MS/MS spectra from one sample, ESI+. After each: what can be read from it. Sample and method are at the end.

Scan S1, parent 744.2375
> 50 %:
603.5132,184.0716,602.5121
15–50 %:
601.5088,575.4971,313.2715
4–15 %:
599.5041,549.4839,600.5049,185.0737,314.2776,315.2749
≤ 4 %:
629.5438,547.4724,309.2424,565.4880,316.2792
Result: Unknown. RT 6.4 min.

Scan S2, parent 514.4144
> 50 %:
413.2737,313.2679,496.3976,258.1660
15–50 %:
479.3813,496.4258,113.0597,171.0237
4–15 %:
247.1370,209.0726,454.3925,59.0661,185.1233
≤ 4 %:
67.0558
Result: No annotation. RT 4.5 min.

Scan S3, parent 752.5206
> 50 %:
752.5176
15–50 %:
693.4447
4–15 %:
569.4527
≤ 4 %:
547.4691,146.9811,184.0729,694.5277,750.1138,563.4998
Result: Ion C40H76NNaO8P+, likely [M+Na]+ of C40H76NO8P; structure open. Likely class: Glycerophospholipids. Confidence 0.98. RT 5.5 min.
Fragment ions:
  752.5176 = C40H76NNaO8P+ (precursor)
  693.4447 = C37H67NaO8P+ (C3H9N lost)
  146.9811 = C2H5NaO4P+

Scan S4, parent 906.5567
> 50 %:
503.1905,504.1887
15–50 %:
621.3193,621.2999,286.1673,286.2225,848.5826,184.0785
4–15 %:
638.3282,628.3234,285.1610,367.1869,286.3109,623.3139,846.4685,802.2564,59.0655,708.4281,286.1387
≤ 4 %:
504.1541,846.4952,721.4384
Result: No confident match or formula. RT 4.7 min.

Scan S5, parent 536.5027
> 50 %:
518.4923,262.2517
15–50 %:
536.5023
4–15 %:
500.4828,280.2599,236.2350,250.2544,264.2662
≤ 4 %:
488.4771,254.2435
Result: Ion C34H66NO3+, likely [M+H]+ of C34H65NO3; structure open. Likely class: Sphingolipids. Confidence 1.00. RT 6.4 min.
Fragment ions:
  536.5023 = C34H66NO3+ (precursor)
  518.4923 = C34H64NO2+ (H2O lost)
  500.4828 = C34H62NO+ (2 H2O lost)
  262.2517 = C18H32N+

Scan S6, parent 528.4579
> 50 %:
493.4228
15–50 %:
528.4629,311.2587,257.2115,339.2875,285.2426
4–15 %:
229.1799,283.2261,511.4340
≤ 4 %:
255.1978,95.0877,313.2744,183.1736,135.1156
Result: Fragments are those of a diacylglycerol. Mass fits DG 28:1, C31H58O5, as [M+NH4]+. RT 6.2 min.
Fragment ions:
  528.4629 = C31H62NO5+ (precursor)
  511.4340 = C31H59O5+ (NH3 lost)
  493.4228 = C31H57O4+ (H2O + NH3 lost)
  339.2875 = C21H39O3+
  311.2587 = C19H35O3+
  285.2426 = C17H33O3+
  283.2261 = C17H31O3+
  257.2115 = C15H29O3+
  229.1799 = C13H25O3+

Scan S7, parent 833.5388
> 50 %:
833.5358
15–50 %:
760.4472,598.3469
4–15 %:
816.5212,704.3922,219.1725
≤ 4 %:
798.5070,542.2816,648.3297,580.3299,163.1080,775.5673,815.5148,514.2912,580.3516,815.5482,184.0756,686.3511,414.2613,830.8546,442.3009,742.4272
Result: Not annotated. RT 4.4 min.

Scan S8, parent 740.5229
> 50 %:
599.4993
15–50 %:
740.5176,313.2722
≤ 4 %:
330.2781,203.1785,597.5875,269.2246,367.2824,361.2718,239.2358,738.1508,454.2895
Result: phosphatidylethanolamine; PE 36:4; C41H74NO8P; [M+H]+. RT 6.4 min.
Fragment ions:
  740.5176 = C41H75NO8P+ (precursor)
  313.2722 = C19H37O3+

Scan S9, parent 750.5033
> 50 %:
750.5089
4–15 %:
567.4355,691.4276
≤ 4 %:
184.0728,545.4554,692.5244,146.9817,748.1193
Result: Ion C40H74NNaO8P+, likely [M+Na]+ of C40H74NO8P; structure open. Likely class: Glycerophospholipids. Confidence 0.98. RT 5.3 min.
Fragment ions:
  750.5089 = C40H74NNaO8P+ (precursor)
  691.4276 = C37H65NaO8P+ (C3H9N lost)
  146.9817 = C2H5NaO4P+

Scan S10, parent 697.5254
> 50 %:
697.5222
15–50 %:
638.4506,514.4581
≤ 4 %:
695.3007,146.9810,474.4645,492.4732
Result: [M+Na]+ of SM 32:1;O2, C37H75N2O6P. Confidence 0.96. RT 5.1 min.
Fragment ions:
  697.5222 = C37H75N2NaO6P+ (precursor)
  638.4506 = C34H66NNaO6P+ (C3H9N lost)
  514.4581 = C32H61NNaO2+

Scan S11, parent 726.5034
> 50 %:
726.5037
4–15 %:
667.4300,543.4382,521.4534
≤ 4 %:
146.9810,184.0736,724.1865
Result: [M+Na]+ of PC 30:1, C38H74NO8P. Confidence 0.98. RT 5.4 min.
Fragment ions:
  726.5037 = C38H74NNaO8P+ (precursor)
  667.4300 = C35H65NaO8P+ (C3H9N lost)
  146.9810 = C2H5NaO4P+

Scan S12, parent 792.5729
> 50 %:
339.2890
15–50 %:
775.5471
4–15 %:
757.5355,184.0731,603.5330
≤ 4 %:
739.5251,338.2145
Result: Ion C42H83NO10P+, likely [M+NH4]+ of C42H79O10P; structure open. Likely class: Glycerophospholipids. Confidence 0.97. RT 5.7 min.
Fragment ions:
  775.5471 = C42H80O10P+ (NH3 lost)
  757.5355 = C42H78O9P+ (H2O + NH3 lost)
  603.5330 = C39H71O4+
  339.2890 = C21H39O3+
  184.0731 = C5H15NO4P+

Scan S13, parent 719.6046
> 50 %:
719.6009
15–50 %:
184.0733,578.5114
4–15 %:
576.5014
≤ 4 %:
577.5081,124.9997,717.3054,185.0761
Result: [M+H]+ of SM 35:0;O2, C40H83N2O6P (rule-based lipid annotation). RT 6.4 min.
Fragment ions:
  719.6009 = C40H84N2O6P+ (precursor)
  184.0733 = C5H15NO4P+

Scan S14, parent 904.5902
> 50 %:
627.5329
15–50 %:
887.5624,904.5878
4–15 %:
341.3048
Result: Ion C47H87NO13P+, likely [M+NH4]+ of C47H83O13P; structure open. Likely class: Glycerophospholipids. Confidence 0.99. RT 5.9 min.
Fragment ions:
  904.5878 = C47H87NO13P+ (precursor)
  887.5624 = C47H84O13P+ (NH3 lost)
  627.5329 = C41H71O4+
  341.3048 = C21H41O3+

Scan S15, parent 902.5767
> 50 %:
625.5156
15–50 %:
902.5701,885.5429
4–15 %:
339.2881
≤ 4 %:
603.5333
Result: Ion C47H85NO13P+, likely [M+NH4]+ of C47H81O13P; structure open. Likely class: Glycerophospholipids. Confidence 1.00. RT 5.5 min.
Fragment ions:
  902.5701 = C47H85NO13P+ (precursor)
  339.2881 = C21H39O3+

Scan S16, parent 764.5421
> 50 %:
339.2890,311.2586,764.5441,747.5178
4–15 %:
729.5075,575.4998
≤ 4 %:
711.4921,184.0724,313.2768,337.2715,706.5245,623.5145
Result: Best ion formula, uncertain: C40H79NO10P+. RT 5.1 min.
Fragment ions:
  764.5441 = C40H79NO10P+ (precursor)
  747.5178 = C40H76O10P+ (NH3 lost)
  729.5075 = C40H74O9P+ (H2O + NH3 lost)
  339.2890 = C21H39O3+
  311.2586 = C19H35O3+

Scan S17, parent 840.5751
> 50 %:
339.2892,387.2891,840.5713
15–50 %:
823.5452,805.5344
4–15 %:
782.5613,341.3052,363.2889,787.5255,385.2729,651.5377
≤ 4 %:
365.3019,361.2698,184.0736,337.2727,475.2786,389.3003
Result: Ion C46H83NO10P+, likely [M+NH4]+ of C46H79O10P; structure open. Likely class: Glycerophospholipids. Confidence 0.99. RT 5.6 min.
Fragment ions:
  840.5713 = C46H83NO10P+ (precursor)
  823.5452 = C46H80O10P+ (NH3 lost)
  805.5344 = C46H78O9P+ (H2O + NH3 lost)
  787.5255 = C46H76O8P+ (2 H2O + NH3 lost)
  387.2891 = C25H39O3+
  363.2889 = C23H39O3+
  341.3052 = C21H41O3+
  339.2892 = C21H39O3+

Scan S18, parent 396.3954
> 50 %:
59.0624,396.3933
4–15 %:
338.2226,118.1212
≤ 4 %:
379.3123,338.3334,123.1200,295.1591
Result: No confident match or formula. RT 4.6 min.

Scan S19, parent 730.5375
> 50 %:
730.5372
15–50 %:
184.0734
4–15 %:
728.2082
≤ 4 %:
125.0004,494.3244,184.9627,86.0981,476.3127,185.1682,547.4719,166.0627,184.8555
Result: Level 3: PC 32:2 | C40H76NO8P | [M+H]+. RT 5.7 min.
Fragment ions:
  730.5372 = C40H77NO8P+ (precursor)
  494.3244 = C24H49NO7P+
  476.3127 = C24H47NO6P+
  184.0734 = C5H15NO4P+
  125.0004 = C2H6O4P+

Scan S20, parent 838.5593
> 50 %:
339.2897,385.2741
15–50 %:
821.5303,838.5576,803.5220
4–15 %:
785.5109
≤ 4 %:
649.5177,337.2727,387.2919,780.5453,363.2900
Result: Best ion formula, uncertain: C46H81NO10P+. RT 5.2 min.
Fragment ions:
  838.5576 = C46H81NO10P+ (precursor)
  821.5303 = C46H78O10P+ (NH3 lost)
  803.5220 = C46H76O9P+ (H2O + NH3 lost)
  785.5109 = C46H74O8P+ (2 H2O + NH3 lost)
  385.2741 = C25H37O3+
  339.2897 = C21H39O3+

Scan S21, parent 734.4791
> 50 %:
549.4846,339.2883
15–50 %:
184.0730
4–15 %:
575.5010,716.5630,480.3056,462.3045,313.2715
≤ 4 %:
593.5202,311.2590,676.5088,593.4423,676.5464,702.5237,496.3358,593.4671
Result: Not annotated. RT 5.4 min.

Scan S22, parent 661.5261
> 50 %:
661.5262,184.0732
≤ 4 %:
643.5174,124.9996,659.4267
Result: Ion C36H74N2O6P+, likely [M+H]+ of C36H73N2O6P; structure open. Likely class: Sphingolipids. Confidence 0.99. RT 4.7 min.
Fragment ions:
  661.5262 = C36H74N2O6P+ (precursor)
  184.0732 = C5H15NO4P+

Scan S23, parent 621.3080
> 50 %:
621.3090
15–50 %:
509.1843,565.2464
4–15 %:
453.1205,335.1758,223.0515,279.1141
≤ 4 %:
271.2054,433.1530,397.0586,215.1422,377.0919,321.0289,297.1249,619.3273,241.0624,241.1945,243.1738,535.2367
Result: Ion C33H51O7P2+, likely [M+H]+ of C33H50O7P2; structure open. Likely class: Benzene and substituted derivatives. Confidence 0.93. RT 4.9 min.
Ranked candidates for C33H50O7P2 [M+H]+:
  CC(C)(C)c1ccc(OP2OCC3(CO2)COP(=O)(Oc2ccc(C(C)(C)C)cc2C(C)(C)C)OC3)c(C(C)(C)C)c1, p=30%
  CC(C)(C)c1ccc(OP2(=O)OCC3(CO2)COP(=O)(c2ccc(C(C)(C)C)cc2C(C)(C)C)OC3)c(C(C)(C)C)c1 (in silico), p=4%
  not listed, p=66%
Fragment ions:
  621.3090 = C33H51O7P2+ (precursor)
  565.2464 = C29H43O7P2+ (C4H8 lost)
  509.1843 = C25H35O7P2+
  453.1205 = C21H27O7P2+
  433.1530 = C19H31O7P2+
  397.0586 = C17H19O7P2+
  279.1141 = C15H20O3P+
  271.2054 = C19H27O+
  223.0515 = C11H12O3P+
  215.1422 = C15H19O+

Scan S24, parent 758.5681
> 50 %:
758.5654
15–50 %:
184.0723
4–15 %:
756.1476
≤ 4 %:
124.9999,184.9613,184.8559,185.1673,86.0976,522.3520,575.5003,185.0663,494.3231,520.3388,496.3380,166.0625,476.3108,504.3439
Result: PC 34:2, C42H80NO8P, [M+H]+; phosphatidylcholine by its class-specific fragments. RT 6.3 min.
Fragment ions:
  758.5654 = C42H81NO8P+ (precursor)
  184.0723 = C5H15NO4P+
  124.9999 = C2H6O4P+

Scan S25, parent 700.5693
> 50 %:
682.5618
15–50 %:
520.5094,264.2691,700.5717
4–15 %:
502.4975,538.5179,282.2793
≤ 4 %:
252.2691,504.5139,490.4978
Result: hexosylceramide; HexCer 18:1;O2/16:0; C40H77NO8; [M+H]+. Double-bond positions are not determined. RT 6.2 min.
Fragment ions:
  700.5717 = C40H78NO8+ (precursor)
  682.5618 = C40H76NO7+ (H2O lost)
  538.5179 = C34H68NO3+
  520.5094 = C34H66NO2+
  502.4975 = C34H64NO+
  282.2793 = C18H36NO+
  264.2691 = C18H34N+

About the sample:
Organism or sample type: Homo sapiens
Study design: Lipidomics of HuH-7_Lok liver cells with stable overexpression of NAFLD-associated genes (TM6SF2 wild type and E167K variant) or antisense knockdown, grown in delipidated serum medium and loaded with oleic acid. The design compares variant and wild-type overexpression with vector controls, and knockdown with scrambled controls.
Medium: delipidated serum DMEM
Material: cells
Method: positive mode QTOF
Treatment: BSA-oleic acid
Dose: 200 uM
Time: 24 hours
Strain: HuH-7_Lok
Genotype: scrambled control
Title: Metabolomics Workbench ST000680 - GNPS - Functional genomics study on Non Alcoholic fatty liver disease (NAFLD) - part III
